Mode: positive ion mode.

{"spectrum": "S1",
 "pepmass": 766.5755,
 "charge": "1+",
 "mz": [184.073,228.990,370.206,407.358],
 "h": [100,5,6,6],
 "ann": ["C5H15NO4P+","C8H6O6P+","",""]}
Ion formula C44H81NO7P+; adduct and structure open. Class: Glycerophospholipids. Eluted at 56.5 min.

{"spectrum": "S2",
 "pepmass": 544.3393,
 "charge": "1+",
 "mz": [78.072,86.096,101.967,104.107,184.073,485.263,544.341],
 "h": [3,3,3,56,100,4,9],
 "ann": ["","","","C5H14NO+","C5H15NO4P+","","C28H51NO7P+ (precursor)"]}
[M+H]+ of LPC 20:4, C28H50NO7P. Eluted at 56.6 min.

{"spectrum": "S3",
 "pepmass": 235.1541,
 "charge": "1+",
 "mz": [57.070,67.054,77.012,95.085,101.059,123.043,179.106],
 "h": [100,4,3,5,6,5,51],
 "ann": ["C4H9+","","","C7H11+","C5H9O2+","C7H7O2+",""]}
Likely formula C11H22O5 ([M+H]+, ion C11H23O5+). Eluted at 57.6 min.

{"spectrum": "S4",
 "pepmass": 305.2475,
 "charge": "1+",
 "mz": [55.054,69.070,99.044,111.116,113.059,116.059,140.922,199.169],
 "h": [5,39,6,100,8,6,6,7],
 "ann": ["C4H7+","C5H9+","C5H7O2+","C8H15+","C6H9O2+","","","C12H23O2+"]}
Ion formula C20H33O2+; adduct and structure open. Eluted at 58.0 min.
Possible structures for C20H32O2 [M+H]+ (probability): 1-butan-2-yl-4-[1-(2-cyclohexylethoxy)ethoxy]benzene, CCC(C)c1ccc(OC(C)OCCC2CCCCC2)cc1, p=26% | none of these, p=74%

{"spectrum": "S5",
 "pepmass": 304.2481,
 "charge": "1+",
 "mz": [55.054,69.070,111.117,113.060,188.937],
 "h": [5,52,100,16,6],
 "ann": ["C4H7+","C5H9+","C8H15+","C6H9O2+",""]}
Ion formula C16H34NO4+; adduct and structure open. Class: Carboxylic acids and derivatives. Eluted at 59.1 min.

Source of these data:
Organism: Homo sapiens
MS platform: Orbitrap Eclipse
Material: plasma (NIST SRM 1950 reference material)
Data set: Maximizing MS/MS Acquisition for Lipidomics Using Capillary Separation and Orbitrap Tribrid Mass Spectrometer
